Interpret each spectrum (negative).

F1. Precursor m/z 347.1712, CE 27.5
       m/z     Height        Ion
   57.0343       0.02
   59.0138       1.00  C2H3O2-
   60.0172       0.02
   71.0138       0.35  C3H3O2-
   72.9930       0.03
   73.0295       0.05  C3H5O2-
   75.0090       0.05  C2H3O3-
   83.0139       0.05  C4H3O2-
   85.0295       0.11  C4H5O2-
   89.0245       0.25  C3H5O3-
   99.0086       0.02
  101.0245       0.20  C4H5O3-
  113.0246       0.11  C5H5O3-
  119.0350       0.12  C4H7O4-
  161.0454       0.04
  167.1076       0.11 C10H15O2- (C6H12O6 lost)
  173.0453       0.04 C7H9O5- (C9H18O3 lost)
  185.1183       0.03
  305.1628       0.02
  347.1710       0.95 C16H27O8- (precursor)
Likely formula C16H28O8 ([M-H]-, ion C16H27O8-).

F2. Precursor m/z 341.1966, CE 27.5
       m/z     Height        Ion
   59.0138       0.19  C2H3O2-
   71.0137       0.15  C3H3O2-
   71.0501       0.16   C4H7O-
   81.0345       0.39   C5H5O-
   83.0502       0.27   C5H7O-
   89.0244       0.17  C3H5O3-
   93.0346       0.23   C6H5O-
   97.0296       0.05  C5H5O2-
  101.0243       0.07  C4H5O3-
  109.0657       0.06   C7H9O-
  111.0451       0.87  C6H7O2-
  113.0245       0.05  C5H5O3-
  119.0347       0.06  C4H7O4-
  122.0371       0.04
  123.0453       0.12  C7H7O2-
  125.0971       0.05  C8H13O-
  139.0766       0.08 C8H11O2-
  151.0764       0.52 C9H11O2- (C9H18O4 lost)
  169.0869       0.40 C9H13O3- (C9H16O3 lost)
  171.1026       1.00 C9H15O3- (C9H14O3 lost)
  172.1061       0.05
  179.0561       0.07 C6H11O6- (C12H18 lost)
  201.1131       0.17 C10H17O4- (C8H12O2 lost)
  213.1133       0.12 C11H17O4- (C7H12O2 lost)
  251.1285       0.05
  305.1754       0.05
  323.1857       0.06
  341.1963       0.17 C18H29O6- (precursor)
Composition C18H29O6-; not identified further.

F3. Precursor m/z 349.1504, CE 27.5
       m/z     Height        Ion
   59.0138       1.00  C2H3O2-
   71.0138       0.03
   89.0246       0.02
  101.0244       0.03
Composition C15H25O9-; not identified further.

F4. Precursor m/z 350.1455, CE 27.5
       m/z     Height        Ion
   59.0138       0.02
   61.9883       1.00
  173.0457       0.03
  191.0563       0.02
  197.1186       0.08 C11H17O3- (C3H7NO6 lost)
Best ion formula, uncertain: C14H24NO9-.

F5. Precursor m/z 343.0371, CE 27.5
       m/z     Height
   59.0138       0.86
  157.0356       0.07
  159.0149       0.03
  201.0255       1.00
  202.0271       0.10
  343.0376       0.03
Not annotated.

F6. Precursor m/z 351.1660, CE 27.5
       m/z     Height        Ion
   59.0138       1.00  C2H3O2-
  133.0295       0.03
  173.0457       0.02
Composition C15H27O9-; not identified further.

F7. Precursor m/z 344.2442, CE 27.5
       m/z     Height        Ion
   58.0059       0.01
   59.0138       0.03  C2H3O2-
   71.0138       0.05  C3H3O2-
   71.0503       0.02
   73.0296       0.01
   81.0220       0.11 C4H3NO-•
  173.0456       0.02
  183.1389       0.02
  197.1541       0.03
  199.1698       0.02
  206.1548       0.02
  220.1706       0.03
  227.1649       0.02
  236.1655       0.03
  238.1810       0.03 C14H24NO2- (C4H10O3 lost)
  249.1861       0.01
  255.1968       0.10 C15H27O3- (C3H7NO2 lost)
  264.1972       0.04 C16H26NO2- (C2H8O3 lost)
  276.1979       0.02
  278.2120       0.04
  285.2073       0.11 C16H29O4- (C2H5NO lost)
  294.2074       0.62 C17H28NO3- (CH6O2 lost)
  295.2104       0.06
  306.2080       0.07
  312.2182       0.15 C17H30NO4- (CH4O lost)
  313.2206       0.02
  324.2178       0.03
  344.2440       1.00 C18H34NO5- (precursor)
Likely formula C18H35NO5 ([M-H]-, ion C18H34NO5-).
Candidates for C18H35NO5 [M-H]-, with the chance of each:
- 9% Broussonetine C, O=C(CCCO)CCCCCCCCCC1NC(CO)C(O)C1O
- 5% Broussonetine D, O=C(CCCCO)CCCCCCCCC1NC(CO)C(O)C1O
- 86% not listed

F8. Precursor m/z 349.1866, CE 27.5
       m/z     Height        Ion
   55.0187       0.04   C3H3O-
   57.0343       0.02   C3H5O-
   58.0059       0.04
   59.0138       1.00  C2H3O2-
   61.9882       0.09
   71.0138       0.77  C3H3O2-
   72.9931       0.05   C2HO3-
   73.0295       0.11  C3H5O2-
   83.0139       0.06  C4H3O2-
   85.0294       0.22  C4H5O2-
   87.0086       0.06  C3H3O3-
   89.0244       0.61  C3H5O3-
   95.0138       0.05  C5H3O2-
   99.0087       0.05  C4H3O3-
  101.0244       0.49  C4H5O3-
  113.0245       0.32  C5H5O3-
  119.0349       0.26  C4H7O4-
  131.0349       0.03  C5H7O4-
  143.0351       0.06  C6H7O4-
  149.0452       0.03  C5H9O5-
  159.0299       0.03 C6H7O5- (C10H22O3 lost)
  161.0455       0.24 C6H9O5- (C10H20O3 lost)
  173.0453       0.02
  179.0559       0.11 C6H11O6- (C10H18O2 lost)
  187.1338       0.10 C10H19O3- (C6H10O5 lost)
  191.0562       0.03
  349.1865       0.75 C16H29O8- (precursor)
Level 3: related to the [M-H]- ion of 2-(6-hydroxy-2,6-dimethylocta-2,7-dienoxy)-6-(hydroxymethyl)oxane-3,4,5-triol, C=CC(C)(O)CCC=C(C)COC1OC(CO)C(O)C(O)C1O, with +H2O (+18.0106 Da). Ion formula C16H29O8-. Probably water added: a hydrated form, or a less dehydrated ion of the same compound; the site is not known.

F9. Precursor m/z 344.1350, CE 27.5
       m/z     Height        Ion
   59.0137       0.13  C2H3O2-
   61.9883       0.03
   71.0138       0.12  C3H3O2-
   72.0090       0.10 C2H2NO2-
   88.0405       0.03
   89.0245       0.11  C3H5O3-
  101.0241       0.04
  113.0248       0.03
  119.0353       0.02
  127.0766       0.04
  147.0452       0.35 C9H7O2- (C6H15NO6 lost)
  164.0717       1.00 C9H10NO2- (C6H12O6 lost)
  165.0557       0.02
  165.0747       0.04
  171.0665       0.03
  173.0457       0.03
  179.0559       0.03
  254.0752       0.05
Composition C15H22NO8-; not identified further.
Candidates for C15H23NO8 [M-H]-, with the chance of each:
- 34% NC(Cc1ccccc1)C(=O)OC(O)C(O)C(O)C(O)C(O)CO
- 8% O=C(O)C(Cc1ccccc1)NC(O)C(O)C(O)C(O)C(O)CO
- 58% not listed

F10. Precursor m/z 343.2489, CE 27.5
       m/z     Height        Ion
   57.0345       0.01
   59.0139       0.03  C2H3O2-
   69.0347       0.01   C4H5O-
   83.0502       0.01   C5H7O-
   97.0658       0.01   C6H9O-
   99.0816       0.09  C6H11O-
  121.1020       0.01
  125.0974       0.02  C8H13O-
  137.0970       0.01  C9H13O-
  149.1335       0.01
  151.1129       0.01
  165.1279       0.01
  171.1027       0.08 C9H15O3- (C10H20O2 lost)
  172.1058       0.01
  175.1128       0.01 C12H15O- (C7H20O4 lost)
  185.1172       0.01
  193.1233       0.16
  194.1271       0.01
  197.1551       0.01
  201.0248       0.01
  201.1135       0.01 C10H17O4- (C9H18O lost)
  211.1335       0.03
  225.1496       0.23 C13H21O3- (C6H14O2 lost)
  226.1530       0.01
  243.1598       0.07
  244.1634       0.01
  293.2122       0.02 C18H29O3- (CH6O2 lost)
  343.2488       1.00 C19H35O5- (precursor)
Likely formula C19H36O5 ([M-H]-, ion C19H35O5-). Likely class: Fatty Acyls.
Candidates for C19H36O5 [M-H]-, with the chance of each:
- 30% 9,13-dihydroxy-12-methoxyoctadec-10-enoic acid, CCCCCC(O)C(C=CC(O)CCCCCCCC(=O)O)OC
- 5% 9,13-dihydroxy-10-methoxyoctadec-11-enoic acid, CCCCCC(O)C=CC(OC)C(O)CCCCCCCC(=O)O
- 4% 12,13-dihydroxy-11-methoxy-9-octadecenoic acid, CCCCCC(O)C(O)C(C=CCCCCCCCC(=O)O)OC
- 61% not listed

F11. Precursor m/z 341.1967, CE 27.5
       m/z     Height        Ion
   57.0345       0.04   C3H5O-
   59.0138       0.10  C2H3O2-
   69.0346       0.05   C4H5O-
   71.0502       0.31   C4H7O-
   81.0346       0.26   C5H5O-
   83.0503       0.19   C5H7O-
   95.0502       0.11   C6H7O-
   97.0295       0.06  C5H5O2-
   97.0658       0.05   C6H9O-
   99.0452       0.34  C5H7O2-
  109.0661       0.08   C7H9O-
  111.0455       0.08  C6H7O2-
  123.0818       0.06  C8H11O-
  151.0763       0.13 C9H11O2- (C9H18O4 lost)
  171.1027       0.38 C9H15O3- (C9H14O3 lost)
  189.1285       0.04 C13H17O- (C5H12O5 lost)
  191.1449       0.07 C13H19O- (C5H10O5 lost)
  193.1233       0.18 C12H17O2- (C6H12O4 lost)
  199.1344       0.04
  211.1337       0.04 C12H19O3- (C6H10O3 lost)
  235.1339       0.38 C14H19O3- (C4H10O3 lost)
  243.1756       0.05 C17H23O- (CH6O5 lost)
  253.1444       1.00 C14H21O4- (C4H8O2 lost)
  254.1476       0.07
  287.1654       0.25 C18H23O3- (3 H2O lost)
  305.1754       0.20
  323.1866       0.10 C18H27O5- (H2O lost)
  341.1965       0.18 C18H29O6- (precursor)
Likely formula C18H30O6 ([M-H]-, ion C18H29O6-).

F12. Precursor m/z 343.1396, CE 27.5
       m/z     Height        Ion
   59.0138       1.00  C2H3O2-
   71.0138       0.05  C3H3O2-
   89.0244       0.06  C3H5O3-
  101.0245       0.03
  113.0246       0.03
  119.0349       0.02
  173.0457       0.03
  191.0559       0.04
  294.2088       0.02
Likely formula C16H24O8 ([M-H]-, ion C16H23O8-).

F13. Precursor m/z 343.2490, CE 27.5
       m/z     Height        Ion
   59.0138       0.09  C2H3O2-
   61.9882       0.01
   69.0348       0.01   C4H5O-
   71.0133       0.01  C3H3O2-
   83.0498       0.01   C5H7O-
   97.0656       0.01   C6H9O-
   99.0816       0.09  C6H11O-
  121.1021       0.02   C9H13-
  125.0976       0.02  C8H13O-
  127.1128       0.01  C8H15O-
  137.0975       0.01  C9H13O-
  165.1279       0.01
  171.1028       0.17 C9H15O3- (C10H20O2 lost)
  172.1063       0.01
  193.1232       0.14
  201.0253       0.03
  211.1348       0.02 C12H19O3- (C7H16O2 lost)
  225.1496       0.16 C13H21O3- (C6H14O2 lost)
  226.1527       0.01
  243.1607       0.06 C13H23O4- (C6H12O lost)
  244.1649       0.01
  289.1801       0.01
  292.3624       0.01
  293.2124       0.02 C18H29O3- (CH6O2 lost)
  307.1933       0.01
  307.2286       0.01 C19H31O3- (2 H2O lost)
  311.2246       0.01 C18H31O4- (CH4O lost)
  343.2488       1.00 C19H35O5- (precursor)
Likely formula C19H36O5 ([M-H]-, ion C19H35O5-). Likely class: Fatty Acyls.
Candidates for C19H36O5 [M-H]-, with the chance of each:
- 30% 9,13-dihydroxy-12-methoxyoctadec-10-enoic acid, CCCCCC(O)C(C=CC(O)CCCCCCCC(=O)O)OC
- 5% 9,13-dihydroxy-10-methoxyoctadec-11-enoic acid, CCCCCC(O)C=CC(OC)C(O)CCCCCCCC(=O)O
- 4% 12,13-dihydroxy-11-methoxy-9-octadecenoic acid, CCCCCC(O)C(O)C(C=CCCCCCCCC(=O)O)OC
- 61% not listed

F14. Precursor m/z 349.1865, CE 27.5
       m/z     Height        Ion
   59.0138       1.00  C2H3O2-
   71.0138       0.11  C3H3O2-
   73.0295       0.03
   79.9575       0.03
   80.9652       0.07
   85.0294       0.05  C4H5O2-
   89.0244       0.02
   93.0345       0.08   C6H5O-
  101.0245       0.07  C4H5O3-
  113.0244       0.03
  161.0454       0.06 C6H9O5- (C10H20O3 lost)
  173.0454       0.19 C7H9O5- (C9H20O3 lost)
  191.0558       0.07 C7H11O6- (C9H18O2 lost)
  225.0067       0.03
  307.1758       0.10
  349.1876       0.02 C16H29O8- (precursor)
Likely formula C16H30O8 ([M-H]-, ion C16H29O8-). Likely class: Fatty Acyls.

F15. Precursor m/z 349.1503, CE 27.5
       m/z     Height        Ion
   59.0138       1.00  C2H3O2-
   71.0137       0.05  C3H3O2-
   89.0246       0.04  C3H5O3-
  101.0241       0.04
  113.0247       0.02
  119.0352       0.02
  349.1467       0.03
Likely formula C15H26O9 ([M-H]-, ion C15H25O9-).

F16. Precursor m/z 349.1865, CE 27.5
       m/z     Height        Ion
   58.0058       0.02
   59.0138       0.34  C2H3O2-
   71.0137       0.18  C3H3O2-
   72.9931       0.04   C2HO3-
   85.0294       0.04  C4H5O2-
   89.0244       0.13  C3H5O3-
   95.0136       0.02
  101.0244       0.10  C4H5O3-
  113.0246       0.06  C5H5O3-
  117.0347       0.10   C8H5O-
  119.0362       0.04  C4H7O4-
  119.0502       0.26   C8H7O-
  120.0532       0.01
  141.1285       0.29  C9H17O-
  145.0295       0.45  C9H5O2-
  146.0331       0.01
  163.0400       0.51 C9H7O3- (C7H22O5 lost)
  164.0431       0.03
  169.1229       0.05
  171.1390       0.01
  183.1387       0.02
  185.1178       0.02
  187.1339       0.53 C10H19O3- (C6H10O5 lost)
  188.1372       0.03
  203.1290       0.04 C10H19O4- (C6H10O4 lost)
  247.0785       0.02
  247.1627       0.01
  349.1863       1.00 C16H29O8- (precursor)
Likely formula C16H30O8 ([M-H]-, ion C16H29O8-). Likely class: Fatty Acyls.
Candidates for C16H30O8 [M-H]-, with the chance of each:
- 16% CCCCCCCCC(OC1OC(CO)C(O)C(O)C1O)C(=O)O (in silico)
- 84% not listed

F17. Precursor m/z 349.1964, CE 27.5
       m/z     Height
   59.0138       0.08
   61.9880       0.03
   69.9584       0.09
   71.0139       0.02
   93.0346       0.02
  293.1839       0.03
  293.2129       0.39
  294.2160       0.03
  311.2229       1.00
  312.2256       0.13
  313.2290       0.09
Unknown.

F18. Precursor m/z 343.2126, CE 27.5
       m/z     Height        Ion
   57.0345       0.03   C3H5O-
   59.0138       0.04  C2H3O2-
   71.0501       0.03   C4H7O-
   83.0503       0.05   C5H7O-
   84.0216       0.04
   85.0296       0.04  C4H5O2-
   85.0660       0.02   C5H9O-
   87.0453       0.03  C4H7O2-
   95.0503       0.06   C6H7O-
   97.0658       0.02   C6H9O-
  106.0423       0.02
  111.0456       0.02  C6H7O2-
  113.0608       0.02  C6H9O2-
  123.0813       0.02  C8H11O-
  125.0970       0.02  C8H13O-
  127.1127       0.02  C8H15O-
  135.0819       0.02  C9H11O-
  171.1027       0.43 C9H15O3- (C9H16O3 lost)
  172.1061       0.02
  182.0458       0.03
  183.1393       0.03 C11H19O2- (C7H12O4 lost)
  201.1133       0.02 C10H17O4- (C8H14O2 lost)
  209.1183       0.05 C12H17O3- (C6H14O3 lost)
  211.1339       0.13 C12H19O3- (C6H12O3 lost)
  229.1443       0.14 C12H21O4- (C6H10O2 lost)
  237.1496       0.10 C14H21O3- (C4H10O3 lost)
  325.2018       0.07
  343.2123       1.00 C18H31O6- (precursor)
Composition C18H31O6-; not identified further. Likely class: Fatty Acyls.

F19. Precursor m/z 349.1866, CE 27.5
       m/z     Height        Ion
   55.0187       0.04   C3H3O-
   57.0343       0.02   C3H5O-
   58.0059       0.04
   59.0138       1.00  C2H3O2-
   61.9882       0.09
   71.0138       0.77  C3H3O2-
   72.9931       0.05   C2HO3-
   73.0295       0.11  C3H5O2-
   83.0139       0.06  C4H3O2-
   85.0294       0.22  C4H5O2-
   87.0086       0.06  C3H3O3-
   89.0244       0.61  C3H5O3-
   95.0138       0.05  C5H3O2-
   99.0087       0.05  C4H3O3-
  101.0244       0.49  C4H5O3-
  113.0245       0.32  C5H5O3-
  119.0349       0.26  C4H7O4-
  131.0349       0.03  C5H7O4-
  143.0351       0.06  C6H7O4-
  149.0452       0.03  C5H9O5-
  159.0299       0.03 C6H7O5- (C10H22O3 lost)
  161.0455       0.24 C6H9O5- (C10H20O3 lost)
  173.0453       0.02
  179.0559       0.11 C6H11O6- (C10H18O2 lost)
  187.1338       0.10 C10H19O3- (C6H10O5 lost)
  191.0562       0.03
  349.1865       0.75 C16H29O8- (precursor)
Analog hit: 2-(6-hydroxy-2,6-dimethylocta-2,7-dienoxy)-6-(hydroxymethyl)oxane-3,4,5-triol | C=CC(C)(O)CCC=C(C)COC1OC(CO)C(O)C(O)C1O | [M-H]- | delta +18.0106 | +H2O. Ion formula C16H29O8-. Likely change: water added: a hydrated form, or a less dehydrated ion of the same compound.

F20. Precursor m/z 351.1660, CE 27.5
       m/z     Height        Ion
   59.0138       1.00  C2H3O2-
   85.0297       0.02
   93.0347       0.04   C6H5O-
  133.0297       0.05  C8H5O2-
  135.0453       0.04
  173.0455       0.10 C7H9O5- (C8H18O4 lost)
  177.0197       0.02
  191.0563       0.07 C7H11O6- (C8H16O3 lost)
  339.0516       0.02
Composition C15H27O9-; not identified further.

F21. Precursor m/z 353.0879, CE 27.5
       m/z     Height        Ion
   59.0138       0.34  C2H3O2-
   96.9601       0.60
   99.0088       0.43  C4H3O3-
  133.0297       0.22  C8H5O2-
  134.0379       0.25 C8H6O2-•
  135.0454       0.56  C8H7O2-
  160.0531       0.31 C10H8O2-•
  161.0243       0.24 C9H5O3- (C7H12O6 lost)
  162.0323       0.62 C9H6O3-•
  173.0455       0.33 C7H9O5- (C9H8O4 lost)
  173.0608       0.61 C11H9O2- (C5H8O7 lost)
  177.0558       1.00 C10H9O3- (C6H8O6 lost)
  179.0351       0.27 C9H7O4- (C7H10O5 lost)
  188.0479       0.59 C11H8O3-•
  190.0277       0.21 C10H6O4-•
  191.0561       0.49 C7H11O6- (C9H6O3 lost)
  202.0638       0.34 C12H10O3-•
  204.0427       0.32 C11H8O4-•
  205.0504       0.39 C11H9O4- (C5H8O5 lost)
  217.0871       0.85 C13H13O3- (C3H4O6 lost)
  219.0662       0.87 C12H11O4- (C4H6O5 lost)
  221.0819       0.54 C12H13O4- (C4H4O5 lost)
  231.0663       0.43 C13H11O4- (C3H6O5 lost)
  235.0612       0.49 C12H11O5- (C4H6O4 lost)
  249.0766       0.51
  251.0561       0.52 C12H11O6- (C4H6O3 lost)
  293.0667       0.55 C14H13O7- (C2H4O2 lost)
  353.0871       0.44 C16H17O9- (precursor)
Composition C16H17O9-; not identified further.

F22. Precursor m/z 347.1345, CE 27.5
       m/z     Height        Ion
   59.0139       0.03
   67.0189       0.05   C4H3O-
   71.0138       0.04
   83.0502       0.03
   93.0346       0.24   C6H5O-
  111.0452       0.05  C6H7O2-
  111.0816       0.18  C7H11O-
  137.0243       0.05  C7H5O3-
  155.0347       0.05 C7H7O4- (C8H16O5 lost)
  173.0454       1.00 C7H9O5- (C8H14O4 lost)
  173.0815       0.24 C8H13O4- (C7H10O5 lost)
  174.0489       0.04
  347.1343       0.19 C15H23O9- (precursor)
Composition C15H23O9-; not identified further. Likely class: Organooxygen compounds.

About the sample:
Species named by the depositors: Broussonetia papyrifera
Acquired on: Q Exactive
Dataset: Reference metabolome of Broussonetia papyrifera, several tissues, redundant spectra removed
